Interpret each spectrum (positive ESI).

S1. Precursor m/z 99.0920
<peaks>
54.0344	7 [C3H4N+ loss of C2H7N];
56.0502	77 [C3H6N+ loss of C2H5N];
57.0454	16 [C2H5N2+ loss of C3H6];
58.0295	30;
58.0658	25 [C3H8N+ loss of C2H3N];
68.0501	4;
70.0657	3;
71.0609	7 [C3H7N2+ loss of C2H4];
72.0450	29;
72.0814	3;
81.0453	35;
82.0294	4;
82.0657	100 [C5H8N+ loss of NH3];
99.0921	64 [C5H11N2+ (precursor)]
</peaks>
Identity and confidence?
Composition C5H11N2+; not identified further. Retention time: 17.8 min.

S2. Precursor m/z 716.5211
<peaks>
57.0706	8 [C4H9+];
67.0549	10 [C5H7+];
69.0705	6 [C5H9+];
71.0862	8 [C5H11+];
81.0703	13 [C6H9+];
83.0861	5 [C6H11+];
85.1016	5 [C6H13+];
95.0860	14 [C7H11+];
97.1015	4 [C7H13+];
109.1015	7 [C8H13+];
121.1016	3;
123.1170	4 [C9H15+];
184.0733	4;
193.0531	4;
209.0478	39 [C13H7NO2+•];
210.0476	19;
239.2371	3;
339.2888	4;
461.3297	6;
462.3294	9;
575.5032	100 [C37H67O4+];
591.5341	4 [C38H71O4+]
</peaks>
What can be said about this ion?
phosphatidylethanolamine; PE 34:2; C39H74NO8P; [M+H]+. Retention time: 17.9 min.

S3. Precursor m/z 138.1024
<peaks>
55.0550	1 [C4H7+ loss of C3H5N3];
56.0501	6 [C3H6N+ loss of C4H6N2];
58.0657	1 [C3H8N+ loss of C4H4N2];
68.0500	2 [C4H6N+ loss of C3H6N2];
69.0453	3 [C3H5N2+ loss of C4H7N];
70.0295	1;
70.0658	4 [C4H8N+ loss of C3H4N2];
71.0610	1 [C3H7N2+ loss of C4H5N];
72.0451	2;
72.0815	1 [C4H10N+ loss of C3H2N2];
80.0501	3 [C5H6N+ loss of C2H6N2];
81.0451	1 [C4H5N2+ loss of C3H7N];
82.0657	2 [C5H8N+ loss of C2H4N2];
83.0609	4 [C4H7N2+ loss of C3H5N];
84.0563	1 [C3H6N3+ loss of C4H6];
84.0812	1 [C5H10N+ loss of C2H2N2];
85.0765	1 [C4H9N2+ loss of C3H3N];
94.0655	3 [C6H8N+ loss of CH4N2];
95.0608	6 [C5H7N2+ loss of C2H5N];
96.0559	2 [C4H6N3+ loss of C3H6];
96.0812	3 [C6H10N+ loss of CH2N2];
96.9954	1;
97.0400	2;
97.0765	15 [C5H9N2+ loss of C2H3N];
98.0478	1;
98.0843	1;
108.0558	1 [C5H6N3+ loss of C2H6];
110.0715	3 [C5H8N3+ loss of C2H4];
111.0555	6;
111.0748	1;
111.0919	2 [C6H11N2+ loss of HCN];
120.0479	1;
120.0559	3;
121.0762	13 [C7H9N2+ loss of NH3];
128.9511	2;
138.1025	100 [C7H12N3+ (precursor)]
</peaks>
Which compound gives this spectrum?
Composition C7H12N3+; not identified further. Retention time: 17.9 min.

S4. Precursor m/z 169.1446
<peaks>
56.0500	4 [C3H6N+];
58.0658	4 [C3H8N+];
59.0610	21 [C2H7N2+];
69.0454	3;
70.0658	10 [C4H8N+ loss of C4H9N3];
72.0814	7 [C4H10N+ loss of C4H7N3];
83.0609	5 [C4H7N2+ loss of C4H10N2];
84.0562	8 [C3H6N3+ loss of C5H11N];
84.0813	12 [C5H10N+ loss of C3H7N3];
85.0766	28 [C4H9N2+ loss of C4H8N2];
86.0605	6;
86.0969	7 [C5H12N+ loss of C3H5N3];
97.0765	7 [C5H9N2+ loss of C3H8N2];
98.0716	11 [C4H8N3+ loss of C4H9N];
109.0764	9 [C6H9N2+ loss of C2H8N2];
110.0716	24 [C5H8N3+ loss of C3H9N];
111.0920	91 [C6H11N2+ loss of C2H6N2];
112.0872	10 [C5H10N3+ loss of C3H7N];
114.1028	4 [C5H12N3+ loss of C3H5N];
124.0744	4;
124.0871	5 [C6H10N3+ loss of C2H7N];
125.0822	6 [C5H9N4+ loss of C3H8];
125.1077	5 [C7H13N2+ loss of CH4N2];
126.0662	4;
126.1029	17 [C6H12N3+ loss of C2H5N];
127.0978	4 [C5H11N4+ loss of C3H6];
127.1107	5;
128.0817	6;
128.1183	13 [C6H14N3+ loss of C2H3N];
136.0744	3;
139.0977	3;
142.1337	7 [C7H16N3+ loss of HCN];
151.0977	6;
152.0818	8;
152.1184	18 [C8H14N3+ loss of NH3];
169.1446	100 [C8H17N4+ (precursor)]
</peaks>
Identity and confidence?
Composition C8H17N4+; not identified further. Retention time: 17.9 min.

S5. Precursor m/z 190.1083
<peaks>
67.0297	4 [C3H3N2+];
69.0453	2 [C3H5N2+];
80.0501	2;
81.0452	4 [C4H5N2+];
83.0606	2 [C4H7N2+];
95.0609	3 [C5H7N2+ loss of C4H5N3];
98.0716	2;
107.0605	7 [C6H7N2+ loss of C3H5N3];
108.0559	9 [C5H6N3+ loss of C4H6N2];
109.0761	2 [C6H9N2+ loss of C3H3N3];
110.0716	6 [C5H8N3+ loss of C4H4N2];
111.0793	5;
121.9662	5;
122.0715	15 [C6H8N3+ loss of C3H4N2];
123.0667	3 [C5H7N4+ loss of C4H5N];
124.0871	4 [C6H10N3+ loss of C3H2N2];
132.0556	2;
135.0663	2 [C6H7N4+ loss of C3H5N];
136.0868	2 [C7H10N3+ loss of C2H2N2];
137.0947	3;
146.0713	2 [C8H8N3+ loss of CH4N2];
147.0666	9 [C7H7N4+ loss of C2H5N];
148.0739	3;
148.0868	15 [C8H10N3+ loss of CH2N2];
148.9965	3;
149.0227	3;
149.0453	9;
149.0822	48 [C7H9N4+ loss of C2H3N];
150.0900	29 [C7H10N4+•];
163.0978	16 [C8H11N4+ loss of HCN];
167.0063	7;
167.0234	2;
167.0552	17;
169.0343	2;
173.0819	18 [C9H9N4+ loss of NH3];
190.1086	100 [C9H12N5+ (precursor)]
</peaks>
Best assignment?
Best ion formula, uncertain: C9H12N5+. Retention time: 17.9 min.

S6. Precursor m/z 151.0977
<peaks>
68.0501	9 [C4H6N+ loss of C3H5N3];
69.0453	6 [C3H5N2+ loss of C4H6N2];
77.9993	13;
82.0657	2;
83.0609	5 [C4H7N2+ loss of C3H4N2];
84.0561	4 [C3H6N3+ loss of C4H5N];
85.0765	2 [C4H9N2+ loss of C3H2N2];
87.0045	15;
109.0763	7 [C6H9N2+ loss of CH2N2];
110.0203	7;
110.0716	39 [C5H8N3+ loss of C2H3N];
111.0794	55;
113.9640	5;
121.0635	2;
124.0871	10 [C6H10N3+ loss of HCN];
134.0713	7 [C7H8N3+ loss of NH3];
151.0978	100 [C7H11N4+ (precursor)]
</peaks>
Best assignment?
Composition C7H11N4+; not identified further. Retention time: 17.8 min.

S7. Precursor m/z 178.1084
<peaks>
56.0501	2;
59.0611	2 [C2H7N2+];
68.0501	2 [C4H6N+];
69.0453	3 [C3H5N2+];
81.0454	4 [C4H5N2+ loss of C4H7N3];
83.0610	4 [C4H7N2+ loss of C4H5N3];
84.0563	2;
95.0609	15 [C5H7N2+ loss of C3H5N3];
96.0562	8 [C4H6N3+ loss of C4H6N2];
97.0640	2;
109.0763	4 [C6H9N2+ loss of C2H3N3];
110.0716	31 [C5H8N3+ loss of C3H4N2];
111.0795	3;
111.0920	2 [C6H11N2+ loss of C2HN3];
112.0872	7 [C5H10N3+ loss of C3H2N2];
120.0560	4 [C6H6N3+ loss of C2H6N2];
134.0716	4 [C7H8N3+ loss of CH4N2];
135.0666	8 [C6H7N4+ loss of C2H5N];
135.0918	2;
136.0870	44 [C7H10N3+ loss of CH2N2];
137.0822	58 [C6H9N4+ loss of C2H3N];
138.0901	5;
149.0819	2;
151.0980	4 [C7H11N4+ loss of HCN];
154.0977	2;
161.0823	20 [C8H9N4+ loss of NH3];
178.1086	100 [C8H12N5+ (precursor)]
</peaks>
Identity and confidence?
Composition C8H12N5+; not identified further. Retention time: 17.8 min.

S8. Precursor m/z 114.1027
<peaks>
55.0549	5 [C4H7+ loss of CH5N3];
56.0501	3 [C3H6N+ loss of C2H6N2];
56.9959	1;
60.0562	1;
69.0454	2 [C3H5N2+ loss of C2H7N];
70.0657	11 [C4H8N+ loss of CH4N2];
71.0609	4 [C3H7N2+ loss of C2H5N];
71.0691	2;
72.0814	22 [C4H10N+ loss of CH2N2];
73.0474	3;
74.0482	1;
84.0641	3;
86.0971	1;
91.0010	3;
91.0578	3;
96.0810	1;
97.0765	12 [C5H9N2+ loss of NH3];
114.1028	100 [C5H12N3+ (precursor)]
</peaks>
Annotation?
Composition C5H12N3+; not identified further. Retention time: 17.8 min.

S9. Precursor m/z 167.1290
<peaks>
56.0501	8 [C3H6N+];
58.0658	3 [C3H8N+];
59.0610	17 [C2H7N2+];
68.0501	4 [C4H6N+ loss of C4H9N3];
70.0658	6 [C4H8N+ loss of C4H7N3];
81.0451	3 [C4H5N2+ loss of C4H10N2];
82.0656	5 [C5H8N+ loss of C3H7N3];
83.0609	9 [C4H7N2+ loss of C4H8N2];
84.0448	4;
84.0561	6 [C3H6N3+ loss of C5H9N];
84.0814	6 [C5H10N+ loss of C3H5N3];
85.0766	13 [C4H9N2+ loss of C4H6N2];
97.0764	6 [C5H9N2+ loss of C3H6N2];
98.0717	8 [C4H8N3+ loss of C4H7N];
99.0920	2 [C5H11N2+ loss of C3H4N2];
109.0764	35 [C6H9N2+ loss of C2H6N2];
110.0715	5 [C5H8N3+ loss of C3H7N];
110.0840	4;
111.0793	5;
111.0919	12 [C6H11N2+ loss of C2H4N2];
112.0873	8 [C5H10N3+ loss of C3H5N];
122.0713	7 [C6H8N3+ loss of C2H7N];
123.0666	5 [C5H7N4+ loss of C3H8];
124.0871	19 [C6H10N3+ loss of C2H5N];
125.0823	38 [C5H9N4+ loss of C3H6];
125.1077	5 [C7H13N2+ loss of CH2N2];
126.0664	7;
126.1028	19 [C6H12N3+ loss of C2H3N];
136.0868	2 [C7H10N3+ loss of CH5N];
137.0821	3 [C6H9N4+ loss of C2H6];
138.1027	6 [C7H12N3+ loss of CH3N];
140.1182	3 [C7H14N3+ loss of HCN];
149.0822	4;
150.0663	6;
150.1026	50 [C8H12N3+ loss of NH3];
167.1290	100 [C8H15N4+ (precursor)]
</peaks>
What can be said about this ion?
Composition C8H15N4+; not identified further. Retention time: 17.8 min.

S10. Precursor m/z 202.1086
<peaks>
87.0755	3;
108.0559	3 [C5H6N3+ loss of C5H6N2];
119.0606	3 [C7H7N2+ loss of C3H5N3];
120.0559	12 [C6H6N3+ loss of C4H6N2];
121.0637	5;
122.0715	6 [C6H8N3+ loss of C4H4N2];
123.0795	3;
134.0715	14 [C7H8N3+ loss of C3H4N2];
135.0793	3;
136.0868	3;
143.0599	3;
148.0868	3;
160.0870	5 [C9H10N3+ loss of CH2N2];
161.0821	79 [C8H9N4+ loss of C2H3N];
162.0901	17 [C8H10N4+•];
175.0979	19 [C9H11N4+ loss of HCN];
179.0929	16;
185.0820	5 [C10H9N4+ loss of NH3];
194.7653	2;
202.1085	100 [C10H12N5+ (precursor)]
</peaks>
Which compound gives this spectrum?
Composition C10H12N5+; not identified further. Retention time: 17.9 min.

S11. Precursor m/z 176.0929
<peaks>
67.0297	2 [C3H3N2+];
80.0501	2;
81.0452	2 [C4H5N2+ loss of C4H5N3];
82.0531	14;
83.0609	2 [C4H7N2+ loss of C4H3N3];
93.0452	6 [C5H5N2+ loss of C3H5N3];
94.0405	5 [C4H4N3+ loss of C4H6N2];
94.0530	2;
95.0609	6 [C5H7N2+ loss of C3H3N3];
100.0879	1;
107.0606	3 [C6H7N2+ loss of C2H3N3];
108.0560	9 [C5H6N3+ loss of C3H4N2];
110.0719	2 [C5H8N3+ loss of C3H2N2];
111.0793	3;
120.0561	3 [C6H6N3+ loss of C2H4N2];
122.0715	1;
134.0713	17 [C7H8N3+ loss of CH2N2];
135.0666	41 [C6H7N4+ loss of C2H3N];
135.0794	7 [C7H9N3+•];
135.0919	2;
136.0744	32 [C6H8N4+•];
149.0823	17 [C7H9N4+ loss of HCN];
159.0667	4 [C8H7N4+ loss of NH3];
161.0819	3;
176.0930	100 [C8H10N5+ (precursor)]
</peaks>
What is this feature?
Composition C8H10N5+; not identified further. Retention time: 17.9 min.

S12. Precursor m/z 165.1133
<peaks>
56.0502	8 [C3H6N+];
58.0658	3 [C3H8N+];
59.0610	3 [C2H7N2+];
67.0297	2 [C3H3N2+ loss of C5H10N2];
68.0500	5 [C4H6N+ loss of C4H7N3];
69.0452	2 [C3H5N2+ loss of C5H8N2];
70.0657	5 [C4H8N+ loss of C4H5N3];
81.0453	9 [C4H5N2+ loss of C4H8N2];
82.0655	4 [C5H8N+ loss of C3H5N3];
83.0609	25 [C4H7N2+ loss of C4H6N2];
85.0765	3 [C4H9N2+ loss of C4H4N2];
95.0608	3 [C5H7N2+ loss of C3H6N2];
96.0559	2 [C4H6N3+ loss of C4H7N];
97.0764	12 [C5H9N2+ loss of C3H4N2];
98.0716	3 [C4H8N3+ loss of C4H5N];
107.0607	8 [C6H7N2+ loss of C2H6N2];
109.0764	4 [C6H9N2+ loss of C2H4N2];
110.0715	6 [C5H8N3+ loss of C3H5N];
111.0794	4;
111.0919	6 [C6H11N2+ loss of C2H2N2];
112.0873	3 [C5H10N3+ loss of C3H3N];
122.0714	38 [C6H8N3+ loss of C2H5N];
123.0666	11 [C5H7N4+ loss of C3H6];
123.0792	3;
123.0918	9 [C7H11N2+ loss of CH2N2];
124.0506	5;
124.0870	53 [C6H10N3+ loss of C2H3N];
125.0949	8;
136.0867	4 [C7H10N3+ loss of CH3N];
137.0819	2 [C6H9N4+ loss of C2H4];
137.0948	2;
138.0660	3;
138.1026	9 [C7H12N3+ loss of HCN];
147.0666	2;
148.0868	22 [C8H10N3+ loss of NH3];
165.1133	100 [C8H13N4+ (precursor)]
</peaks>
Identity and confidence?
Composition C8H13N4+; not identified further. Retention time: 17.9 min.

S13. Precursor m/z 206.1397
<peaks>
56.0501	8 [C3H6N+];
59.0610	5 [C2H7N2+];
83.0608	8 [C4H7N2+];
85.0765	5 [C4H9N2+];
95.0607	9 [C5H7N2+];
97.0762	12 [C5H9N2+];
109.0763	10 [C6H9N2+ loss of C4H7N3];
110.0715	6 [C5H8N3+ loss of C5H8N2];
111.0917	4 [C6H11N2+ loss of C4H5N3];
112.0871	13 [C5H10N3+ loss of C5H6N2];
113.9638	13;
121.0759	7 [C7H9N2+ loss of C3H7N3];
122.0714	46 [C6H8N3+ loss of C4H8N2];
123.0664	6 [C5H7N4+ loss of C5H9N];
123.0916	5 [C7H11N2+ loss of C3H5N3];
124.0871	15 [C6H10N3+ loss of C4H6N2];
126.1025	5 [C6H12N3+ loss of C4H4N2];
136.0869	8 [C7H10N3+ loss of C3H6N2];
137.0822	8 [C6H9N4+ loss of C4H7N];
138.1027	8 [C7H12N3+ loss of C3H4N2];
148.0870	17 [C8H10N3+ loss of C2H6N2];
149.0820	6 [C7H9N4+ loss of C3H7N];
150.1026	5 [C8H12N3+ loss of C2H4N2];
151.0978	7 [C7H11N4+ loss of C3H5N];
163.0977	18 [C8H11N4+ loss of C2H5N];
164.0813	5;
164.0932	33 [C7H10N5+ loss of C3H6];
164.1180	6 [C9H14N3+ loss of CH2N2];
165.0768	9;
165.1133	23 [C8H13N4+ loss of C2H3N];
177.1141	4;
179.1288	5 [C9H15N4+ loss of HCN];
189.0770	4;
189.1133	24 [C10H13N4+ loss of NH3];
191.1424	6;
206.1397	100 [C10H16N5+ (precursor)]
</peaks>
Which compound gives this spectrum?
Best ion formula, uncertain: C10H16N5+. Retention time: 17.9 min.

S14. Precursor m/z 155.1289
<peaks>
55.0549	1 [C4H7+];
70.0657	2 [C4H8N+ loss of C3H7N3];
71.0610	1 [C3H7N2+ loss of C4H8N2];
72.0814	13 [C4H10N+ loss of C3H5N3];
72.9378	6;
83.0609	1;
84.0561	2 [C3H6N3+ loss of C4H9N];
85.0766	2 [C4H9N2+ loss of C3H6N2];
87.0921	1;
90.9481	2;
91.0010	2;
95.0608	1;
97.0765	5 [C5H9N2+ loss of C2H6N2];
98.0717	6 [C4H8N3+ loss of C3H7N];
109.0762	1;
110.0716	2 [C5H8N3+ loss of C2H7N];
111.0921	2 [C6H11N2+ loss of CH4N2];
112.0872	14 [C5H10N3+ loss of C2H5N];
113.0825	1;
113.0949	2;
113.1075	1;
113.9639	17;
114.0168	3;
114.1029	32 [C5H12N3+ loss of C2H3N];
131.9743	5;
138.0661	2;
138.1024	7 [C7H12N3+ loss of NH3];
155.1291	100 [C7H15N4+ (precursor)]
</peaks>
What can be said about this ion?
Composition C7H15N4+; not identified further. Retention time: 17.8 min.

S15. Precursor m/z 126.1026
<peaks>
58.0658	4 [C3H8N+ loss of C3H4N2];
59.0611	27 [C2H7N2+ loss of C4H5N];
68.0501	25 [C4H6N+ loss of C2H6N2];
70.0657	4 [C4H8N+ loss of C2H4N2];
77.0388	1;
81.0451	1 [C4H5N2+ loss of C2H7N];
82.0656	4 [C5H8N+ loss of CH4N2];
83.0609	4 [C4H7N2+ loss of C2H5N];
84.0559	2 [C3H6N3+ loss of C3H6];
84.0767	1;
84.0812	6 [C5H10N+ loss of CH2N2];
85.0766	12 [C4H9N2+ loss of C2H3N];
86.0843	3;
96.0813	1;
99.0558	1;
99.0922	2 [C5H11N2+ loss of HCN];
109.0763	19 [C6H9N2+ loss of NH3];
111.0089	1;
111.0793	2;
126.1027	100 [C6H12N3+ (precursor)]
</peaks>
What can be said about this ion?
Composition C6H12N3+; not identified further. Retention time: 17.9 min.

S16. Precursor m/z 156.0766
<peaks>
56.0501	4;
59.0610	5 [C2H7N2+ loss of C4H3NO2];
68.0500	6 [C4H6N+ loss of C2H4N2O2];
69.0454	39 [C3H5N2+ loss of C3H5NO2];
70.0657	3;
72.0813	5 [C4H10N+ loss of C2N2O2];
73.0401	4;
84.0561	19 [C3H6N3+ loss of C3H4O2];
85.0401	5 [C3H5N2O+ loss of C3H5NO];
85.0765	4 [C4H9N2+ loss of C2HNO2];
86.0605	3;
97.0765	8 [C5H9N2+ loss of CHNO2];
98.0968	9;
110.0716	100 [C5H8N3+ loss of CH2O2];
111.0921	5;
112.0871	5 [C5H10N3+ loss of CO2];
113.0713	5 [C5H9N2O+ loss of HNCO];
113.1075	4;
113.9639	4;
114.0665	8 [C4H8N3O+ loss of C2H2O];
114.1028	4;
115.0503	6 [C4H7N2O2+ loss of C2H3N];
115.1060	6;
138.1026	3;
139.0864	4;
139.1228	5;
156.0768	6 [C6H10N3O2+ (precursor)]
</peaks>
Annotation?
Ion C6H10N3O2+, likely [M+H]+ of C6H9N3O2; structure open. Retention time: 17.9 min.
Ranked candidates for C6H9N3O2 [M+H]+: 13% histidine, NC(Cc1c[nH]cn1)C(=O)O; 7% 3-(1-Pyrazolyl)-alanine, NC(Cn1cccn1)C(=O)O; 7% 2-(pyrazol-1-ylamino)propanoic acid, CC(Nn1cccn1)C(=O)O; 73% not listed

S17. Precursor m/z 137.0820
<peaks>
54.0345	2 [C3H4N+ loss of C3H5N3];
54.0823	1;
67.0295	1 [C3H3N2+ loss of C3H6N2];
68.0501	3 [C4H6N+ loss of C2H3N3];
69.0453	5 [C3H5N2+ loss of C3H4N2];
81.0453	2 [C4H5N2+ loss of C2H4N2];
83.0609	1 [C4H7N2+ loss of C2H2N2];
95.0608	11 [C5H7N2+ loss of CH2N2];
95.0862	1;
96.0560	22 [C4H6N3+ loss of C2H3N];
97.0639	8;
110.0716	19 [C5H8N3+ loss of HCN];
137.0822	100 [C6H9N4+ (precursor)]
</peaks>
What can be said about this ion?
Composition C6H9N4+; not identified further. Retention time: 17.9 min.

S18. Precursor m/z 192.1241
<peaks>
59.0610	3 [C2H7N2+];
60.0563	2;
68.0501	3 [C4H6N+];
69.0453	2 [C3H5N2+];
71.0609	3 [C3H7N2+];
72.0450	8;
78.9852	5;
83.0608	3 [C4H7N2+];
85.0765	2 [C4H9N2+];
95.0607	2 [C5H7N2+ loss of C4H7N3];
96.9956	13;
108.0559	3 [C5H6N3+ loss of C4H8N2];
109.0764	9 [C6H9N2+ loss of C3H5N3];
110.0716	20 [C5H8N3+ loss of C4H6N2];
111.0794	10;
111.0918	2 [C6H11N2+ loss of C3H3N3];
112.0872	7 [C5H10N3+ loss of C4H4N2];
122.0714	4 [C6H8N3+ loss of C3H6N2];
124.0870	6 [C6H10N3+ loss of C3H4N2];
133.0760	3 [C8H9N2+ loss of CH5N3];
134.0716	6 [C7H8N3+ loss of C2H6N2];
135.0665	2 [C6H7N4+ loss of C3H7N];
136.0869	2 [C7H10N3+ loss of C2H4N2];
137.0822	2 [C6H9N4+ loss of C3H5N];
138.1028	5 [C7H12N3+ loss of C2H2N2];
148.0871	2 [C8H10N3+ loss of CH4N2];
149.0822	12 [C7H9N4+ loss of C2H5N];
150.0218	6;
150.0774	2 [C6H8N5+ loss of C3H6];
150.0902	3;
150.1026	10 [C8H12N3+ loss of CH2N2];
151.0980	28 [C7H11N4+ loss of C2H3N];
152.1056	5 [C7H12N4+•];
165.1134	5 [C8H13N4+ loss of HCN];
175.0977	14 [C9H11N4+ loss of NH3];
192.1243	100 [C9H14N5+ (precursor)]
</peaks>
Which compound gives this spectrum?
Composition C9H14N5+; not identified further. Retention time: 17.8 min.

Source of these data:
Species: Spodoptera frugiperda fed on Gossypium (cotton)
MS platform: Q Exactive
Preparation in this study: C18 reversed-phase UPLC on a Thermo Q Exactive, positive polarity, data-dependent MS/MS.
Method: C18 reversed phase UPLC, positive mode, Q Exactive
Material: larval faeces
Dataset: Massive Cotton pos gutcontent faeces
Accession: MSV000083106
